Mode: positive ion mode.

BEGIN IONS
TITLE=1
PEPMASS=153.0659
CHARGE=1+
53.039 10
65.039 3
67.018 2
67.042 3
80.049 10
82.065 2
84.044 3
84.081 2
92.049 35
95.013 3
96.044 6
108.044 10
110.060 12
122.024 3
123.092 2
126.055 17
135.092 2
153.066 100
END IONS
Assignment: N1-Methyl-2-pyridone-5-carboxamide, Cn1cc(C(N)=O)ccc1=O or a close isomer (C7H8N2O2, [M+H]+). Class: Pyridines and derivatives. Retention 8.8 min.
Possible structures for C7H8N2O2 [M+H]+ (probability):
0.48 N1-Methyl-2-pyridone-5-carboxamide, Cn1cc(C(N)=O)ccc1=O
0.52 something else
Assigned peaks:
53.039 C4H5+ (C3H4N2O2 lost)
65.039 C5H5+ (C2H4N2O2 lost)
67.018 C4H3O+ (C3H6N2O lost)
80.049 C5H6N+ (C2H3NO2 lost)
82.065 C5H8N+ (C2HNO2 lost)
84.044 C4H6NO+ (C3H3NO lost)
92.049 C6H6N+ (CH3NO2 lost)
95.013 C5H3O2+ (C2H6N2 lost)
96.044 C5H6NO+ (C2H3NO lost)
108.044 C6H6NO+ (CH3NO lost)
110.060 C6H8NO+ (HNCO lost)
122.024 C6H4NO2+ (CH5N lost)
126.055 C6H8NO2+ (HCN lost)
153.066 precursor

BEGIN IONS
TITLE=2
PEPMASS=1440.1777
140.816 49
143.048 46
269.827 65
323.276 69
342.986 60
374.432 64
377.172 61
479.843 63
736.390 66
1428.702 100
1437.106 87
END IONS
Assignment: No confident match or formula. Retention 8.9 min.

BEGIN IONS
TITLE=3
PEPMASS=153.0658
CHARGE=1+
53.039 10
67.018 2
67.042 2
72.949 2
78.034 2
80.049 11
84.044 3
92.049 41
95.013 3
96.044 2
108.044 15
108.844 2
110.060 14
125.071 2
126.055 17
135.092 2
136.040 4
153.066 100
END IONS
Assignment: C7H8N2O2, [M+H]+: c1cn(C)cc(C(=N)O)c1=O or an isomer (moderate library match). Class: Organoheterocyclic compounds / Pyridines and derivatives. Retention 8.9 min.
Assigned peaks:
53.039 C4H5+ (C3H4N2O2 lost)
67.018 C4H3O+ (C3H6N2O lost)
78.034 C5H4N+ (C2H5NO2 lost)
80.049 C5H6N+ (C2H3NO2 lost)
84.044 C4H6NO+ (C3H3NO lost)
92.049 C6H6N+ (CH3NO2 lost)
95.013 C5H3O2+ (C2H6N2 lost)
108.044 C6H6NO+ (CH3NO lost)
136.040 C7H6NO2+ (NH3 lost)
153.066 precursor

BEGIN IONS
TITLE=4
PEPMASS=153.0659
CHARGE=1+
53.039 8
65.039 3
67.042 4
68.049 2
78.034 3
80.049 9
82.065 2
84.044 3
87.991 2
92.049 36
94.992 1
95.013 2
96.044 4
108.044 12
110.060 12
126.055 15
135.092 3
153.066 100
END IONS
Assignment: N1-Methyl-2-pyridone-5-carboxamide, Cn1cc(C(N)=O)ccc1=O or a close isomer (C7H8N2O2, [M+H]+). Class: Pyridines and derivatives. Retention 9.0 min.
Possible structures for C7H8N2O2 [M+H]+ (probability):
0.47 N1-Methyl-2-pyridone-5-carboxamide, Cn1cc(C(N)=O)ccc1=O
0.53 something else
Assigned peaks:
53.039 C4H5+ (C3H4N2O2 lost)
65.039 C5H5+ (C2H4N2O2 lost)
68.049 C4H6N+ (C3H3NO2 lost)
78.034 C5H4N+ (C2H5NO2 lost)
80.049 C5H6N+ (C2H3NO2 lost)
82.065 C5H8N+ (C2HNO2 lost)
84.044 C4H6NO+ (C3H3NO lost)
92.049 C6H6N+ (CH3NO2 lost)
95.013 C5H3O2+ (C2H6N2 lost)
96.044 C5H6NO+ (C2H3NO lost)
108.044 C6H6NO+ (CH3NO lost)
110.060 C6H8NO+ (HNCO lost)
126.055 C6H8NO2+ (HCN lost)
153.066 precursor

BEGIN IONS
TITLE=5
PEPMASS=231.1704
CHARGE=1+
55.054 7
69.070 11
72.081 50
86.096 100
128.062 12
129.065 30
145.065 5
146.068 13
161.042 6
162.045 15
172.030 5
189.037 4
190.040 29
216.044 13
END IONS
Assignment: Likely formula C11H22N2O3 ([M+H]+, ion C11H23N2O3+). Class: Carboxylic acids and derivatives. Retention 9.0 min.
Assigned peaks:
55.054 C4H7+ (C7H16N2O3 lost)
69.070 C5H9+ (C6H14N2O3 lost)
72.081 C4H10N+ (C7H13NO3 lost)
86.096 C5H12N+ (C6H11NO3 lost)
129.065 C5H9N2O2+ (C6H14O lost)

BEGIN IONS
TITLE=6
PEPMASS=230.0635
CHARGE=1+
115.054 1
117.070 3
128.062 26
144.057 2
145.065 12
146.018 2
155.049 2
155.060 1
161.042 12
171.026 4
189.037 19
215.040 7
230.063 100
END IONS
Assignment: Ion formula C13H12NOS+; adduct and structure open. Class: Benzothiazoles. Retention 9.0 min.
Assigned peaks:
115.054 C9H7+ (C4H5NOS lost)
117.070 C9H9+ (C4H3NOS lost)
128.062 C10H8+•
145.065 C10H9O+ (C3H3NS lost)
155.049 C11H7O+ (C2H5NS lost)
161.042 C10H9S+ (C3H3NO lost)
171.026 C11H7S+ (C2H5NO lost)
189.037 C11H9OS+ (C2H3N lost)
215.040 C12H9NOS+•
230.063 precursor

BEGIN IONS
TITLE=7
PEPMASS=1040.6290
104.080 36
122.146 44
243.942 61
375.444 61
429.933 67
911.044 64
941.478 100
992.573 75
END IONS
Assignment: No annotation. Retention 9.1 min.

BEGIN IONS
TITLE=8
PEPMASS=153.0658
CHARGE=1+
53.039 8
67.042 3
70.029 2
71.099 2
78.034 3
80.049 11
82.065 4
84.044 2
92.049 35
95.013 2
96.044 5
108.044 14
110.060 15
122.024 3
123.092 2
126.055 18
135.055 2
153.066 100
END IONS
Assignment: Level 3: C7H8N2O2 | [M+H]+ | N1-Methyl-2-pyridone-5-carboxamide or isomer | Cn1cc(C(=N)O)ccc1=O. Class: Organoheterocyclic compounds / Pyridines and derivatives. Retention 9.1 min.
Assigned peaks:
53.039 C4H5+ (C3H4N2O2 lost)
70.029 C3H4NO+ (C4H5NO lost)
78.034 C5H4N+ (C2H5NO2 lost)
80.049 C5H6N+ (C2H3NO2 lost)
82.065 C5H8N+ (C2HNO2 lost)
84.044 C4H6NO+ (C3H3NO lost)
92.049 C6H6N+ (CH3NO2 lost)
108.044 C6H6NO+ (CH3NO lost)
110.060 C6H8NO+ (HNCO lost)
122.024 C6H4NO2+ (CH5N lost)
135.055 C7H7N2O+ (H2O lost)
153.066 precursor

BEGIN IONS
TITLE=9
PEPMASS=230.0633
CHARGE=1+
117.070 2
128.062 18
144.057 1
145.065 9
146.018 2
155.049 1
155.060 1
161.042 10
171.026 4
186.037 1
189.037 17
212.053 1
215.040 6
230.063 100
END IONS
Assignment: Ion formula C13H12NOS+; adduct and structure open. Class: Benzothiazoles. Retention 9.1 min.
Assigned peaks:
117.070 C9H9+ (C4H3NOS lost)
128.062 C10H8+•
145.065 C10H9O+ (C3H3NS lost)
155.049 C11H7O+ (C2H5NS lost)
161.042 C10H9S+ (C3H3NO lost)
171.026 C11H7S+ (C2H5NO lost)
186.037 C11H8NS+ (C2H4O lost)
189.037 C11H9OS+ (C2H3N lost)
212.053 C13H10NS+ (H2O lost)
215.040 C12H9NOS+•
230.063 precursor

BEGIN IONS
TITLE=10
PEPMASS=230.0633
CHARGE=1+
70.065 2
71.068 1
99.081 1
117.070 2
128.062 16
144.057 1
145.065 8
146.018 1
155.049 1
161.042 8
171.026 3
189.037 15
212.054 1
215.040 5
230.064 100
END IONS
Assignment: Ion formula C13H12NOS+; adduct and structure open. Class: Benzothiazoles. Retention 9.2 min.
Assigned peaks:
117.070 C9H9+ (C4H3NOS lost)
128.062 C10H8+•
145.065 C10H9O+ (C3H3NS lost)
155.049 C11H7O+ (C2H5NS lost)
161.042 C10H9S+ (C3H3NO lost)
171.026 C11H7S+ (C2H5NO lost)
189.037 C11H9OS+ (C2H3N lost)
215.040 C12H9NOS+•
230.064 precursor

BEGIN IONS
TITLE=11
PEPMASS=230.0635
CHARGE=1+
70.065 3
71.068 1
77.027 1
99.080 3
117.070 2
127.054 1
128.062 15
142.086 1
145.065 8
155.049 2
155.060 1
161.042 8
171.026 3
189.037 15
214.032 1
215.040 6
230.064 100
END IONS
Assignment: Ion formula C13H12NOS+; adduct and structure open. Class: Benzothiazoles. Retention 9.2 min.
Assigned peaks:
117.070 C9H9+ (C4H3NOS lost)
127.054 C10H7+ (C3H5NOS lost)
128.062 C10H8+•
145.065 C10H9O+ (C3H3NS lost)
155.049 C11H7O+ (C2H5NS lost)
161.042 C10H9S+ (C3H3NO lost)
171.026 C11H7S+ (C2H5NO lost)
189.037 C11H9OS+ (C2H3N lost)
214.032 C12H8NOS+ (CH4 lost)
215.040 C12H9NOS+•
230.064 precursor

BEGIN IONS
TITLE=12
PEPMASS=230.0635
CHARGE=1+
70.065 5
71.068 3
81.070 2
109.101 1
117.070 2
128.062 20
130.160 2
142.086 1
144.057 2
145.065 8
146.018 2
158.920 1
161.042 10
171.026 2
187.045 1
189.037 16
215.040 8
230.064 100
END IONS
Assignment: Ion formula C13H12NOS+; adduct and structure open. Retention 9.3 min.
Assigned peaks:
117.070 C9H9+ (C4H3NOS lost)
128.062 C10H8+•
144.057 C10H8O+•
145.065 C10H9O+ (C3H3NS lost)
161.042 C10H9S+ (C3H3NO lost)
171.026 C11H7S+ (C2H5NO lost)
189.037 C11H9OS+ (C2H3N lost)
215.040 C12H9NOS+•
230.064 precursor

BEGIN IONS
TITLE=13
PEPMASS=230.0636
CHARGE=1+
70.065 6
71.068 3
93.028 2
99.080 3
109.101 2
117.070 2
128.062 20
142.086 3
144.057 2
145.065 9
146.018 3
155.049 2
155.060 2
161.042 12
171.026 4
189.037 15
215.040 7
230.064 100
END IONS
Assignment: Ion formula C13H12NOS+; adduct and structure open. Retention 9.4 min.
Assigned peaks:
117.070 C9H9+ (C4H3NOS lost)
128.062 C10H8+•
144.057 C10H8O+•
145.065 C10H9O+ (C3H3NS lost)
146.018 C9H6S+•
155.049 C11H7O+ (C2H5NS lost)
161.042 C10H9S+ (C3H3NO lost)
171.026 C11H7S+ (C2H5NO lost)
189.037 C11H9OS+ (C2H3N lost)
215.040 C12H9NOS+•
230.064 precursor

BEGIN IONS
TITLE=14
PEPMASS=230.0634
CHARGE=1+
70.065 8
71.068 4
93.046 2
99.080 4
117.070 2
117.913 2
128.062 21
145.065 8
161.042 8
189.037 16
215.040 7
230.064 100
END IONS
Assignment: Ion formula C13H12NOS+; adduct and structure open. Retention 9.4 min.
Assigned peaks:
117.070 C9H9+ (C4H3NOS lost)
128.062 C10H8+•
145.065 C10H9O+ (C3H3NS lost)
161.042 C10H9S+ (C3H3NO lost)
189.037 C11H9OS+ (C2H3N lost)
215.040 C12H9NOS+•
230.064 precursor

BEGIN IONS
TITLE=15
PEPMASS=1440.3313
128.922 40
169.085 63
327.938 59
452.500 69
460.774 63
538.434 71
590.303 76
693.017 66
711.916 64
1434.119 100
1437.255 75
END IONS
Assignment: No confident match or formula. Retention 9.5 min.

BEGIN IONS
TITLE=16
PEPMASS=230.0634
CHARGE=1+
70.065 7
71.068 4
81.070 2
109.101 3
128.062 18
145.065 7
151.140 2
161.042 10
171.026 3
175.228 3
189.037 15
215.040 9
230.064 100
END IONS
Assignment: Ion formula C13H12NOS+; adduct and structure open. Retention 9.5 min.
Assigned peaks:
128.062 C10H8+•
145.065 C10H9O+ (C3H3NS lost)
161.042 C10H9S+ (C3H3NO lost)
171.026 C11H7S+ (C2H5NO lost)
189.037 C11H9OS+ (C2H3N lost)
215.040 C12H9NOS+•
230.064 precursor

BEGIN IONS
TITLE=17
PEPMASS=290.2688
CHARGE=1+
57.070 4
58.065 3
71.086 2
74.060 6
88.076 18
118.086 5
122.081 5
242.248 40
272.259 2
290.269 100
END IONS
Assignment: Tentative composition C16H36NO3+. Retention 9.6 min.
Possible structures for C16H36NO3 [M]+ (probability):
0.43 dodecyl-hydroxy-bis(2-hydroxyethyl)azanium, CCCCCCCCCCCC[N+](O)(CCO)CCO
0.57 something else
Assigned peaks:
57.070 C4H9+
58.065 C3H8N+
71.086 C5H11+
74.060 C3H8NO+
88.076 C4H10NO+
118.086 C5H12NO2+ (C11H24O lost)
122.081 C4H12NO3+ (C12H24 lost)
242.248 C15H32NO+ (CH4O2 lost)
272.259 C16H34NO2+ (H2O lost)
290.269 precursor

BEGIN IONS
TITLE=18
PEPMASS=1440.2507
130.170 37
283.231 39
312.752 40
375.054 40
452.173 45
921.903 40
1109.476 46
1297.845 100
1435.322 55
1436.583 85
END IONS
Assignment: Unassigned. Retention 9.6 min.

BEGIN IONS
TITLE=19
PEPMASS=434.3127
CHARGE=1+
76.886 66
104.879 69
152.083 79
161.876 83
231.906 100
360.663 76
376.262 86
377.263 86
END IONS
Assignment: No confident match or formula. Retention 9.6 min.

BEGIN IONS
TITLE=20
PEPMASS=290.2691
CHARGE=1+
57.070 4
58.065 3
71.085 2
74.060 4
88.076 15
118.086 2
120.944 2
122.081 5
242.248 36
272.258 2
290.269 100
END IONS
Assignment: Ion formula C16H36NO3+; adduct and structure open. Class: Organonitrogen compounds. Retention 9.7 min.
Assigned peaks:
57.070 C4H9+
58.065 C3H8N+
71.085 C5H11+
74.060 C3H8NO+
88.076 C4H10NO+
118.086 C5H12NO2+ (C11H24O lost)
122.081 C4H12NO3+ (C12H24 lost)
242.248 C15H32NO+ (CH4O2 lost)
272.258 C16H34NO2+ (H2O lost)
290.269 precursor

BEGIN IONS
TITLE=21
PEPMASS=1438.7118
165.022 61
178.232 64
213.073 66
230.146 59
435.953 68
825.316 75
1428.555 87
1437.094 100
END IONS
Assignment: No confident match or formula. Retention 9.9 min.

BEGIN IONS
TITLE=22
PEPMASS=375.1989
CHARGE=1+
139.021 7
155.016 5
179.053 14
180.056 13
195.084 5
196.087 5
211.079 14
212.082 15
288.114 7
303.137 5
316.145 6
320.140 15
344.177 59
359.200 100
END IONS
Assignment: No confident match or formula. Retention 9.9 min.

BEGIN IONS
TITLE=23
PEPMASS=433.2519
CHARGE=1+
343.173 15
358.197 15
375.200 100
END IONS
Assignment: Not annotated. Retention 9.9 min.

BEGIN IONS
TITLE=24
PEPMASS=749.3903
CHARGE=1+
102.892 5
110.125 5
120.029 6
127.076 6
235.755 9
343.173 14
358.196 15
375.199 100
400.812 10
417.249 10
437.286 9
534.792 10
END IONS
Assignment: Unassigned. Retention 9.9 min.

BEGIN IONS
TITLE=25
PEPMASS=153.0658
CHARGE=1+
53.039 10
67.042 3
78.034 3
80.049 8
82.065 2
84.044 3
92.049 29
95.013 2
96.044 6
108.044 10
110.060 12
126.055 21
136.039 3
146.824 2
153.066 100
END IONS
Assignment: N1-Methyl-2-pyridone-5-carboxamide, Cn1cc(C(N)=O)ccc1=O or a close isomer (C7H8N2O2, [M+H]+). Class: Pyridines and derivatives. Retention 10.0 min.
Possible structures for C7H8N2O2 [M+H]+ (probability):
0.48 N1-Methyl-2-pyridone-5-carboxamide, Cn1cc(C(N)=O)ccc1=O
0.52 something else
Assigned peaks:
53.039 C4H5+ (C3H4N2O2 lost)
78.034 C5H4N+ (C2H5NO2 lost)
80.049 C5H6N+ (C2H3NO2 lost)
82.065 C5H8N+ (C2HNO2 lost)
84.044 C4H6NO+ (C3H3NO lost)
92.049 C6H6N+ (CH3NO2 lost)
95.013 C5H3O2+ (C2H6N2 lost)
96.044 C5H6NO+ (C2H3NO lost)
108.044 C6H6NO+ (CH3NO lost)
110.060 C6H8NO+ (HNCO lost)
126.055 C6H8NO2+ (HCN lost)
136.039 C7H6NO2+ (NH3 lost)
153.066 precursor

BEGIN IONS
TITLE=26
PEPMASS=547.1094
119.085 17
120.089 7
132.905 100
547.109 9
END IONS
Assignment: Unassigned. Retention 10.0 min.

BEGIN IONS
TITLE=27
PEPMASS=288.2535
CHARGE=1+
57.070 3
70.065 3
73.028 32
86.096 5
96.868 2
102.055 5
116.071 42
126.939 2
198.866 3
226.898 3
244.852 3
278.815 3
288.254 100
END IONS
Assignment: Ion formula C16H34NO3+; adduct and structure open. Retention 10.1 min.
Assigned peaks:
57.070 C4H9+
70.065 C4H8N+
73.028 C3H5O2+
86.096 C5H12N+
102.055 C4H8NO2+ (C12H26O lost)
116.071 C5H10NO2+ (C11H24O lost)
288.254 precursor

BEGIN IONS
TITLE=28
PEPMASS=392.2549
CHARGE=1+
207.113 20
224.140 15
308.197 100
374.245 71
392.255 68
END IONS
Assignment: Likely formula C21H33N3O4 ([M+H]+, ion C21H34N3O4+). Class: Benzene and substituted derivatives. Retention 10.4 min.
Possible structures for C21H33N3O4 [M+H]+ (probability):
0.04 CC(C)(C)C(=O)Nc1cc(NC(=O)C(C)(C)C)c(O)c(NC(=O)C(C)(C)C)c1 (in silico)
0.04 CC(C)CC(=O)Nc1cc(NC(=O)CC(C)C)c(O)c(NC(=O)CC(C)C)c1 (in silico)
0.03 CCCCC(=O)Nc1cc(NC(=O)CCCC)c(O)c(NC(=O)CCCC)c1 (in silico)
0.89 something else
Assigned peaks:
207.113 C11H15N2O2+ (C10H19NO2 lost)
224.140 C11H18N3O2+ (C10H16O2 lost)
308.197 C16H26N3O3+ (C5H8O lost)
374.245 C21H32N3O3+ (H2O lost)
392.255 precursor

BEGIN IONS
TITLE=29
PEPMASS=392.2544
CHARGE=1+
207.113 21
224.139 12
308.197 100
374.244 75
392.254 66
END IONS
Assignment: Ion formula C21H34N3O4+; adduct and structure open. Class: Benzene and substituted derivatives. Retention 10.5 min.
Assigned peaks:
207.113 C11H15N2O2+ (C10H19NO2 lost)
224.139 C11H18N3O2+ (C10H16O2 lost)
308.197 C16H26N3O3+ (C5H8O lost)
374.244 C21H32N3O3+ (H2O lost)
392.254 precursor

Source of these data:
Species: Bifidobacterium longum
Acquired on: Orbitrap Fusion Lumos
Preparation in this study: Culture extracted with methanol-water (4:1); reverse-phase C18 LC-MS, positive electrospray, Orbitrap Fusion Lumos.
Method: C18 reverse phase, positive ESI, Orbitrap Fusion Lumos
Treatment: cholic acid and deoxycholic acid without GR-7
Time: 8 hours
Extract: methanol-water (4:1)
Material: culture
Project: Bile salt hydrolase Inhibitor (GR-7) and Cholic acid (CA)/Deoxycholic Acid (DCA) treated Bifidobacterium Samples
